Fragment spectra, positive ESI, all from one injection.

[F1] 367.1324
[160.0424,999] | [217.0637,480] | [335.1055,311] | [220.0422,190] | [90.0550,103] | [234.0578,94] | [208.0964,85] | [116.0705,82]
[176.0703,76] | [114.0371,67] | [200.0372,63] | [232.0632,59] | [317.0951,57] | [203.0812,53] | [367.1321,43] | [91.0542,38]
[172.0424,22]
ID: Ion C17H23N2O5S+, likely [M+H]+ of C17H22N2O5S; structure open. Class: Carboxylic acids and derivatives. tR 2.6 min.
Annotated peaks: m/z 90.0550 C3H8NO2+ | m/z 114.0371 C5H8NS+ | m/z 116.0705 C5H10NO2+ | m/z 160.0424 C6H10NO2S+ | m/z 176.0703 C10H10NO2+ | m/z 200.0372 C8H10NO3S+ | m/z 203.0812 C11H11N2O2+ | m/z 208.0964 C11H14NO3+ | m/z 220.0422 C11H10NO2S+ | m/z 232.0632 C9H14NO4S+ | m/z 234.0578 C12H12NO2S+ | m/z 317.0951 C16H17N2O3S+ | m/z 335.1055 C16H19N2O4S+ | m/z 367.1321 C17H23N2O5S+ precursor
Structure candidates for C17H22N2O5S [M+H]+, most likely first: COC(=O)C(NC(=O)Cc1ccccc1)C1NC(C(=O)O)C(C)(C)S1: 0.62 | other: 0.38

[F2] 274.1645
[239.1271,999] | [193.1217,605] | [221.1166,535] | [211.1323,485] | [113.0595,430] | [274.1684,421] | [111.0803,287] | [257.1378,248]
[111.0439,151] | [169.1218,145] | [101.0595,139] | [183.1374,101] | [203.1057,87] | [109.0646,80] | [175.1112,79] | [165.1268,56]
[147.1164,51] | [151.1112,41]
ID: The ion is C13H24NO5+. tR 4.4 min.
Annotated peaks: m/z 101.0595 C5H9O2+ | m/z 109.0646 C7H9O+ | m/z 111.0439 C6H7O2+ | m/z 111.0803 C7H11O+ | m/z 113.0595 C6H9O2+ | m/z 147.1164 C11H15+ | m/z 151.1112 C10H15O+ | m/z 165.1268 C11H17O+ | m/z 169.1218 C10H17O2+ | m/z 175.1112 C12H15O+ | m/z 183.1374 C11H19O2+ | m/z 193.1217 C12H17O2+ | m/z 203.1057 C13H15O2+ | m/z 211.1323 C12H19O3+ | m/z 221.1166 C13H17O3+ | m/z 239.1271 C13H19O4+ | m/z 257.1378 C13H21O5+

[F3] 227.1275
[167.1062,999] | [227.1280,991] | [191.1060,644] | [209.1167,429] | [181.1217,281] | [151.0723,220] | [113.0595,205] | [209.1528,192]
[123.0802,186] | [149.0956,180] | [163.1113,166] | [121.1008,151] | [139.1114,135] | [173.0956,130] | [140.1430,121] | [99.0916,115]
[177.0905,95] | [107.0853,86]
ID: Ion C12H19O4+, likely [M+H]+ of C12H18O4; structure open. tR 5.1 min.
Annotated peaks: m/z 107.0853 C8H11+ | m/z 113.0595 C6H9O2+ | m/z 121.1008 C9H13+ | m/z 123.0802 C8H11O+ | m/z 139.1114 C9H15O+ | m/z 149.0956 C10H13O+ | m/z 163.1113 C11H15O+ | m/z 167.1062 C10H15O2+ | m/z 173.0956 C12H13O+ | m/z 177.0905 C11H13O2+ | m/z 181.1217 C11H17O2+ | m/z 191.1060 C12H15O2+ | m/z 209.1167 C12H17O3+ | m/z 227.1280 C12H19O4+ precursor

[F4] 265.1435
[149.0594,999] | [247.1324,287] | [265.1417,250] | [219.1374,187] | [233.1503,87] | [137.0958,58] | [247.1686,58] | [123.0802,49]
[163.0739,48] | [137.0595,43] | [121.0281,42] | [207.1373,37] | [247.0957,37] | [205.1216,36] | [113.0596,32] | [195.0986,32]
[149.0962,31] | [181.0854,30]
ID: The ion is C15H21O4+. tR 5.4 min.
Annotated peaks: m/z 121.0281 C7H5O2+ | m/z 123.0802 C8H11O+ | m/z 137.0595 C8H9O2+ | m/z 137.0958 C9H13O+ | m/z 149.0594 C9H9O2+ | m/z 163.0739 C10H11O2+ | m/z 219.1374 C14H19O2+ | m/z 247.1324 C15H19O3+ | m/z 265.1417 C15H21O4+ precursor

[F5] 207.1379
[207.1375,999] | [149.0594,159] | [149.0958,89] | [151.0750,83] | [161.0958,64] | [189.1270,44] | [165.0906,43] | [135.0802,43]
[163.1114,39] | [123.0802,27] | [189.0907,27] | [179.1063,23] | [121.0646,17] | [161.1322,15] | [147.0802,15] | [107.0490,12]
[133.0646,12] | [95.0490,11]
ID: The ion is C13H19O2+. tR 6.2 min.
Annotated peaks: m/z 95.0490 C6H7O+ | m/z 107.0490 C7H7O+ | m/z 121.0646 C8H9O+ | m/z 123.0802 C8H11O+ | m/z 133.0646 C9H9O+ | m/z 135.0802 C9H11O+ | m/z 147.0802 C10H11O+ | m/z 149.0594 C9H9O2+ | m/z 149.0958 C10H13O+ | m/z 151.0750 C9H11O2+ | m/z 161.0958 C11H13O+ | m/z 161.1322 C12H17+ | m/z 163.1114 C11H15O+ | m/z 165.0906 C10H13O2+ | m/z 179.1063 C11H15O2+ | m/z 189.1270 C13H17O+ | m/z 207.1375 C13H19O2+ precursor

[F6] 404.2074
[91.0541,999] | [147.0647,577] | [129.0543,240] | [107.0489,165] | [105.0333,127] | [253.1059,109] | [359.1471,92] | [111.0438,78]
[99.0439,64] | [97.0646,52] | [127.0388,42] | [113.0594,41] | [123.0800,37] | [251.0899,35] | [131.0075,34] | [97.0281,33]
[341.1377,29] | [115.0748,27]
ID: The ion is C22H30NO6+. tR 6.4 min.
Annotated peaks: m/z 91.0541 C7H7+ | m/z 97.0646 C6H9O+ | m/z 99.0439 C5H7O2+ | m/z 105.0333 C7H5O+ | m/z 107.0489 C7H7O+ | m/z 111.0438 C6H7O2+ | m/z 113.0594 C6H9O2+ | m/z 127.0388 C6H7O3+ | m/z 129.0543 C6H9O3+ | m/z 147.0647 C6H11O4+ | m/z 253.1059 C13H17O5+ | m/z 359.1471 C20H23O6+

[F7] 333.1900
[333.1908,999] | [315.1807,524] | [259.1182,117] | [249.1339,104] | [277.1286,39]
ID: Ion C17H25N4O3+, likely [M+H]+ of C17H24N4O3; structure open. tR 6.7 min.
Annotated peaks: m/z 249.1339 C12H17N4O2+ | m/z 259.1182 C13H15N4O2+ | m/z 277.1286 C13H17N4O3+ | m/z 315.1807 C17H23N4O2+ | m/z 333.1908 C17H25N4O3+ precursor
Structure candidates for C17H24N4O3 [M+H]+, most likely first: CN(C)c1cc2c(cc1NC(=O)C(C)(C)C)n(C)c(=O)c(=O)n2C: 0.13 | CC(C)c1cnc2c(c1NC(=O)C(C)(C)C)c(=O)n(C)c(=O)n2C: 0.07 | CCCc1cnc2c(c1NC(=O)C(C)(C)C)c(=O)n(C)c(=O)n2C: 0.05 | other: 0.75

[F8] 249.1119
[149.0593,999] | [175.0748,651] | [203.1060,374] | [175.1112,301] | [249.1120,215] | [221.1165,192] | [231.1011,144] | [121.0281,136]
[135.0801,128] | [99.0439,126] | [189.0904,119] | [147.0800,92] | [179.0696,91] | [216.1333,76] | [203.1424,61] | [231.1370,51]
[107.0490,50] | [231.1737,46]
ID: Ion C14H17O4+, likely [M+H]+ of C14H16O4; structure open. tR 6.9 min.
Annotated peaks: m/z 99.0439 C5H7O2+ | m/z 107.0490 C7H7O+ | m/z 121.0281 C7H5O2+ | m/z 135.0801 C9H11O+ | m/z 147.0800 C10H11O+ | m/z 149.0593 C9H9O2+ | m/z 175.0748 C11H11O2+ | m/z 175.1112 C12H15O+ | m/z 179.0696 C10H11O3+ | m/z 189.0904 C12H13O2+ | m/z 203.1060 C13H15O2+ | m/z 221.1165 C13H17O3+ | m/z 231.1011 C14H15O3+ | m/z 249.1120 C14H17O4+ precursor

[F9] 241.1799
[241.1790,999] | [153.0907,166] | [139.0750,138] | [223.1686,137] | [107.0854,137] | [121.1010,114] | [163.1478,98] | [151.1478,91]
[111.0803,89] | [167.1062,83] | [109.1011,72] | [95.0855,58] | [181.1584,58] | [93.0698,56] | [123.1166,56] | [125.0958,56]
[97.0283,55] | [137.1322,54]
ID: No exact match. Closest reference: 3-hydroxylauric acid, CCCCCCCCCC(O)CC(=O)O ([M+H-H2O]+ 199.1693), shifted by +42.0106 (+C2H2O). That gives C14H25O3+. Treat the relationship as a lead only. tR 9.5 min.
Annotated peaks: m/z 93.0698 C7H9+ | m/z 95.0855 C7H11+ | m/z 107.0854 C8H11+ | m/z 109.1011 C8H13+ | m/z 111.0803 C7H11O+ | m/z 121.1010 C9H13+ | m/z 123.1166 C9H15+ | m/z 125.0958 C8H13O+ | m/z 137.1322 C10H17+ | m/z 139.0750 C8H11O2+ | m/z 153.0907 C9H13O2+ | m/z 163.1478 C12H19+ | m/z 167.1062 C10H15O2+ | m/z 181.1584 C12H21O+ | m/z 223.1686 C14H23O2+ | m/z 241.1790 C14H25O3+ precursor

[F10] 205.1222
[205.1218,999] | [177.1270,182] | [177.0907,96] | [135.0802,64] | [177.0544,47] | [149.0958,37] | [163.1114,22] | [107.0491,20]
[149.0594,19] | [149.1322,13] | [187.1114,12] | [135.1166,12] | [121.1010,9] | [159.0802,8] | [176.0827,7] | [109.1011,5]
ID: The ion is C13H17O2+. tR 10.2 min.
Annotated peaks: m/z 107.0491 C7H7O+ | m/z 121.1010 C9H13+ | m/z 135.0802 C9H11O+ | m/z 135.1166 C10H15+ | m/z 149.0594 C9H9O2+ | m/z 149.0958 C10H13O+ | m/z 149.1322 C11H17+ | m/z 159.0802 C11H11O+ | m/z 163.1114 C11H15O+ | m/z 177.0907 C11H13O2+ | m/z 177.1270 C12H17O+ | m/z 187.1114 C13H15O+ | m/z 205.1218 C13H17O2+ precursor

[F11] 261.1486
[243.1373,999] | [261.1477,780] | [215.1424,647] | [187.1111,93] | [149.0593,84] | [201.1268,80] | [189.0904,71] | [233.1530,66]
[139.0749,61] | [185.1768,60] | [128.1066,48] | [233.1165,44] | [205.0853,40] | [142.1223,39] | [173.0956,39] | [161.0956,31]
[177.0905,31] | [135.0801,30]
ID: Ion C16H21O3+, likely [M+H]+ of C16H20O3; structure open. tR 10.5 min.
Annotated peaks: m/z 139.0749 C8H11O2+ | m/z 149.0593 C9H9O2+ | m/z 187.1111 C13H15O+ | m/z 189.0904 C12H13O2+ | m/z 201.1268 C14H17O+ | m/z 205.0853 C12H13O3+ | m/z 215.1424 C15H19O+ | m/z 233.1165 C14H17O3+ | m/z 233.1530 C15H21O2+ | m/z 243.1373 C16H19O2+ | m/z 261.1477 C16H21O3+ precursor

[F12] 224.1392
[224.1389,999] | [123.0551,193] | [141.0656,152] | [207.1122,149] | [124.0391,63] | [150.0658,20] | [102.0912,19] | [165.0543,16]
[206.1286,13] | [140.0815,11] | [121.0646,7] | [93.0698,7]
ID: Ion C11H18N3O2+, likely [M+H]+ of C11H17N3O2; structure open. tR 11.6 min.
Annotated peaks: m/z 102.0912 C5H12NO+ | m/z 123.0551 C6H7N2O+ | m/z 124.0391 C6H6NO2+ | m/z 140.0815 C6H10N3O+ | m/z 141.0656 C6H9N2O2+ | m/z 150.0658 C7H8N3O+ | m/z 206.1286 C11H16N3O+ | m/z 207.1122 C11H15N2O2+ | m/z 224.1389 C11H18N3O2+ precursor

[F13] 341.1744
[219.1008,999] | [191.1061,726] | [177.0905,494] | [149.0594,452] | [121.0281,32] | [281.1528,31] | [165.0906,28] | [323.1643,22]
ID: The ion is C21H25O4+. tR 12.2 min.
Annotated peaks: m/z 149.0594 C9H9O2+ | m/z 177.0905 C11H13O2+ | m/z 191.1061 C12H15O2+ | m/z 219.1008 C13H15O3+

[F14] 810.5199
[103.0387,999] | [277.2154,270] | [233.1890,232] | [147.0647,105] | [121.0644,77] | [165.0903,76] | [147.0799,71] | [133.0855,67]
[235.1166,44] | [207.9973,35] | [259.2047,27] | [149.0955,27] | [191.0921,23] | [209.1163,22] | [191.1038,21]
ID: Ion C40H76NO15+, likely [M+NH4]+ of C40H72O15; structure open. tR 15.5 min.
Annotated peaks: m/z 103.0387 C4H7O3+ | m/z 121.0644 C8H9O+ | m/z 133.0855 C6H13O3+ | m/z 147.0647 C6H11O4+ | m/z 147.0799 C10H11O+ | m/z 165.0903 C10H13O2+ | m/z 233.1890 C16H25O+ | m/z 235.1166 C10H19O6+ | m/z 277.2154 C18H29O2+
Structure candidates for C40H72O15 [M+NH4]+, most likely first: CCCCCCCCc1ccc(OCCOCCOCCOCCOCCOCCOCCOCCOCCOCCOCCOCCOCC(=O)O)cc1: 0.25 | CC(C)(C)CC(C)(C)c1ccc(OCCOCCOCCOCCOCCOCCOCCOCCOCCOCCOCCOCCOCC(=O)O)cc1 (in silico): 0.13 | other: 0.62

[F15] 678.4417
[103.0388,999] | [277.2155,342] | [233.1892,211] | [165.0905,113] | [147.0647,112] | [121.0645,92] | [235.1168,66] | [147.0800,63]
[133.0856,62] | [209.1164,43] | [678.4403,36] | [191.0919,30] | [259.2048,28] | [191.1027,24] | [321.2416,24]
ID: Ion C34H64NO12+, likely [M+NH4]+ of C34H60O12; structure open. tR 16.3 min.
Annotated peaks: m/z 103.0388 C4H7O3+ | m/z 121.0645 C8H9O+ | m/z 133.0856 C6H13O3+ | m/z 147.0647 C6H11O4+ | m/z 147.0800 C10H11O+ | m/z 165.0905 C10H13O2+ | m/z 209.1164 C12H17O3+ | m/z 233.1892 C16H25O+ | m/z 235.1168 C10H19O6+ | m/z 277.2155 C18H29O2+ | m/z 678.4403 C34H64NO12+ precursor
Structure candidates for C34H60O12 [M+NH4]+, most likely first: CC(C)(C)CC(C)(C)c1ccc(OCCOCCOCCOCCOCCOCCOCCOCCOCCOCC(=O)O)cc1 (in silico): 0.14 | CCCCCCCCc1ccc(OCCOCCOCCOCCOCCOCCOCCOCCOCCOCC(=O)O)cc1: 0.14 | other: 0.72

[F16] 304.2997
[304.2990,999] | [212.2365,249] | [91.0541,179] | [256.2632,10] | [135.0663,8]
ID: The ion is C21H38N+. tR 17.2 min.
Annotated peaks: m/z 91.0541 C7H7+ | m/z 212.2365 C14H30N+ | m/z 304.2990 C21H38N+ precursor

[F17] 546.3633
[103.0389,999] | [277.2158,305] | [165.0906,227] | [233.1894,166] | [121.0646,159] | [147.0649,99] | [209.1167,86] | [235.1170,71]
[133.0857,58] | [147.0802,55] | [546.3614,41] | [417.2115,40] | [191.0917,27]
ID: Ion C28H52NO9+, likely [M+NH4]+ of C28H48O9; structure open. Class: Benzene and substituted derivatives. tR 17.3 min.
Annotated peaks: m/z 103.0389 C4H7O3+ | m/z 121.0646 C8H9O+ | m/z 133.0857 C6H13O3+ | m/z 147.0649 C6H11O4+ | m/z 147.0802 C10H11O+ | m/z 165.0906 C10H13O2+ | m/z 209.1167 C12H17O3+ | m/z 233.1894 C16H25O+ | m/z 235.1170 C10H19O6+ | m/z 277.2158 C18H29O2+ | m/z 417.2115 C20H33O9+ | m/z 546.3614 C28H52NO9+ precursor
Structure candidates for C28H48O9 [M+NH4]+, most likely first: CC(C)(C)CC(C)(C)c1ccc(OCCOCCOCCOCCOCCOCCOCC(=O)O)cc1 (in silico): 0.21 | other: 0.79

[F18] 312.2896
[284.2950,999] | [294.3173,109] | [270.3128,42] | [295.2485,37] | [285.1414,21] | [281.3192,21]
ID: The ion is C19H38NO2+. tR 18.2 min.
Annotated peaks: m/z 284.2950 C18H38NO+

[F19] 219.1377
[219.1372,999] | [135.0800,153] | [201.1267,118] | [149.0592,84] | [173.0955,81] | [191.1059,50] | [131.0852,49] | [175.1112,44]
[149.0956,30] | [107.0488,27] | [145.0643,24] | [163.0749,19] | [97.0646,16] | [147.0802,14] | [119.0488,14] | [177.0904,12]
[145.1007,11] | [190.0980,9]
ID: The ion is C14H19O2+. tR 18.4 min.
Annotated peaks: m/z 97.0646 C6H9O+ | m/z 107.0488 C7H7O+ | m/z 119.0488 C8H7O+ | m/z 131.0852 C10H11+ | m/z 135.0800 C9H11O+ | m/z 145.0643 C10H9O+ | m/z 145.1007 C11H13+ | m/z 147.0802 C10H11O+ | m/z 149.0592 C9H9O2+ | m/z 149.0956 C10H13O+ | m/z 163.0749 C10H11O2+ | m/z 173.0955 C12H13O+ | m/z 175.1112 C12H15O+ | m/z 177.0904 C11H13O2+ | m/z 191.1059 C12H15O2+ | m/z 201.1267 C14H17O+ | m/z 219.1372 C14H19O2+ precursor

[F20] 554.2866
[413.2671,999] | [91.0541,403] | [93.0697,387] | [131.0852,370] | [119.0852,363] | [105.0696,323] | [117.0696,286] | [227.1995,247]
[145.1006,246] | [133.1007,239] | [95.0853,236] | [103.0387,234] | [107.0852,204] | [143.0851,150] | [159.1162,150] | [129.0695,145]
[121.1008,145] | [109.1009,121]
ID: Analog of LPE 22:6; mass difference +27.9949, +CO. That gives C28H44NO8P ([M+H]+). The link is tentative. tR 18.5 min.
Annotated peaks: m/z 91.0541 C7H7+ | m/z 93.0697 C7H9+ | m/z 95.0853 C7H11+ | m/z 105.0696 C8H9+ | m/z 107.0852 C8H11+ | m/z 109.1009 C8H13+ | m/z 117.0696 C9H9+ | m/z 119.0852 C9H11+ | m/z 121.1008 C9H13+ | m/z 129.0695 C10H9+ | m/z 131.0852 C10H11+ | m/z 133.1007 C10H13+ | m/z 143.0851 C11H11+ | m/z 145.1006 C11H13+ | m/z 159.1162 C12H15+ | m/z 413.2671 C26H37O4+

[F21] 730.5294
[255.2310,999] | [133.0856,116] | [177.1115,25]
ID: Ion C36H76NO13+, likely [M+NH4]+ of C36H72O13; structure open. tR 20.4 min.
Annotated peaks: m/z 133.0856 C6H13O3+ | m/z 255.2310 C16H31O2+
Structure candidates for C36H72O13 [M+NH4]+, most likely first: CCCCCCCCCCCCCC(=O)OCCOCCOCCOCCOCCOCCOCCOCCOCCOCCOCCO: 0.51 | other: 0.49

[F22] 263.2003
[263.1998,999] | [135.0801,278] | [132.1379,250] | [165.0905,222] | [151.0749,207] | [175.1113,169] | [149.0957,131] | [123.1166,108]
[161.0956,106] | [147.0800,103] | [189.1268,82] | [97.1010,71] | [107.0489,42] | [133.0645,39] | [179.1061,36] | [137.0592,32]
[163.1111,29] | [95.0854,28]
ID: The ion is C17H27O2+. tR 21.6 min.
Annotated peaks: m/z 95.0854 C7H11+ | m/z 97.1010 C7H13+ | m/z 107.0489 C7H7O+ | m/z 123.1166 C9H15+ | m/z 133.0645 C9H9O+ | m/z 135.0801 C9H11O+ | m/z 137.0592 C8H9O2+ | m/z 147.0800 C10H11O+ | m/z 149.0957 C10H13O+ | m/z 151.0749 C9H11O2+ | m/z 161.0956 C11H13O+ | m/z 163.1111 C11H15O+ | m/z 165.0905 C10H13O2+ | m/z 175.1113 C12H15O+ | m/z 179.1061 C11H15O2+ | m/z 189.1268 C13H17O+ | m/z 263.1998 C17H27O2+ precursor

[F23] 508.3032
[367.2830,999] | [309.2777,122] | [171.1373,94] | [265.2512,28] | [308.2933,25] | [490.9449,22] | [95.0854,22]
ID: The ion is C24H47NO8P+. Class: Glycerophospholipids. tR 22.4 min.
Annotated peaks: m/z 171.1373 C10H19O2+ | m/z 309.2777 C20H37O2+ | m/z 367.2830 C22H39O4+

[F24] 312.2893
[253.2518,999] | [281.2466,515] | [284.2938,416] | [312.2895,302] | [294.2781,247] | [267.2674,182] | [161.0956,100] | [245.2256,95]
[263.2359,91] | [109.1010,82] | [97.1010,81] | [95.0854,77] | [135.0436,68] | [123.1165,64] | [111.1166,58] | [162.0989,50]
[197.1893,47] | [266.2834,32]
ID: Ion C19H38NO2+, likely [M+H]+ of C19H37NO2; structure open. tR 22.5 min.
Annotated peaks: m/z 95.0854 C7H11+ | m/z 97.1010 C7H13+ | m/z 109.1010 C8H13+ | m/z 111.1166 C8H15+ | m/z 123.1165 C9H15+ | m/z 197.1893 C13H25O+ | m/z 245.2256 C18H29+ | m/z 253.2518 C17H33O+ | m/z 263.2359 C18H31O+ | m/z 267.2674 C18H35O+ | m/z 281.2466 C18H33O2+ | m/z 284.2938 C18H38NO+ | m/z 294.2781 C19H36NO+ | m/z 312.2895 C19H38NO2+ precursor

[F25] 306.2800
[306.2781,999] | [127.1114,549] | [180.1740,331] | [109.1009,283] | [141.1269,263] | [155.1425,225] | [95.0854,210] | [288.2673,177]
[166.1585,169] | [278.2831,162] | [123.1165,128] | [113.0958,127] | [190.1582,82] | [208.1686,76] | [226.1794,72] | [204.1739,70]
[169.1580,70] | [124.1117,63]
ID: The ion is C20H36NO+. tR 22.7 min.
Annotated peaks: m/z 95.0854 C7H11+ | m/z 109.1009 C8H13+ | m/z 113.0958 C7H13O+ | m/z 123.1165 C9H15+ | m/z 124.1117 C8H14N+ | m/z 127.1114 C8H15O+ | m/z 141.1269 C9H17O+ | m/z 155.1425 C10H19O+ | m/z 166.1585 C11H20N+ | m/z 169.1580 C11H21O+ | m/z 180.1740 C12H22N+ | m/z 190.1582 C13H20N+ | m/z 204.1739 C14H22N+ | m/z 208.1686 C13H22NO+ | m/z 278.2831 C19H36N+ | m/z 288.2673 C20H34N+ | m/z 306.2781 C20H36NO+ precursor

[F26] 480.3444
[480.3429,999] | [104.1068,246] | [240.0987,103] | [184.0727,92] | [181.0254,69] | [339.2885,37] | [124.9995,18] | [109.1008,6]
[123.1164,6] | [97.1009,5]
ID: LPC O-16:1, C24H50NO6P, [M+H]+ (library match). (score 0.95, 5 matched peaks). tR 22.8 min.
Annotated peaks: m/z 104.1068 C5H14NO+ | m/z 124.9995 C2H6O4P+ | m/z 181.0254 C5H10O5P+ | m/z 184.0727 C5H15NO4P+ | m/z 240.0987 C8H19NO5P+ | m/z 480.3429 C24H51NO6P+ precursor

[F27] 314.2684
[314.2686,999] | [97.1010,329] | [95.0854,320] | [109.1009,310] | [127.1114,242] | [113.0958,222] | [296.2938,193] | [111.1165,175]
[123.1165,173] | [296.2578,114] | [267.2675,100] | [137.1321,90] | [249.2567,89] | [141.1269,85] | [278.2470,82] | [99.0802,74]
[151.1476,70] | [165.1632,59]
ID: Ion C18H36NO3+, likely [M+H]+ of C18H35NO3; structure open. tR 24.4 min.
Annotated peaks: m/z 95.0854 C7H11+ | m/z 97.1010 C7H13+ | m/z 99.0802 C6H11O+ | m/z 109.1009 C8H13+ | m/z 111.1165 C8H15+ | m/z 113.0958 C7H13O+ | m/z 123.1165 C9H15+ | m/z 127.1114 C8H15O+ | m/z 137.1321 C10H17+ | m/z 141.1269 C9H17O+ | m/z 151.1476 C11H19+ | m/z 165.1632 C12H21+ | m/z 278.2470 C18H32NO+ | m/z 296.2578 C18H34NO2+ | m/z 314.2686 C18H36NO3+ precursor

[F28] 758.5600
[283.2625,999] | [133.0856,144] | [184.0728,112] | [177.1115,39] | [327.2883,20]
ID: Ion C38H80NO13+, likely [M+NH4]+ of C38H76O13; structure open. tR 24.5 min.
Annotated peaks: m/z 133.0856 C6H13O3+ | m/z 283.2625 C18H35O2+
Structure candidates for C38H76O13 [M+NH4]+, most likely first: CCCCCCCCCCCCCCCC(=O)OCCOCCOCCOCCOCCOCCOCCOCCOCCOCCOCCO: 0.60 | other: 0.40

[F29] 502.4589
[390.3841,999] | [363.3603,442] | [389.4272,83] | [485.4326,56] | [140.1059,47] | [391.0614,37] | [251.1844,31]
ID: Level 4: C33H59NO2 | [M+H]+. tR 25.6 min.
Annotated peaks: m/z 140.1059 C8H14NO+ | m/z 363.3603 C25H47O+ | m/z 485.4326 C33H57O2+

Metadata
Source: Homo sapiens
Instrument: LTQ Orbitrap Velos
Method: lipidomics LC-MS/MS, HSST3 column, positive mode
Treatment: mock infection (control)
Time: 12 h
Material: primary lung fibroblasts
Title: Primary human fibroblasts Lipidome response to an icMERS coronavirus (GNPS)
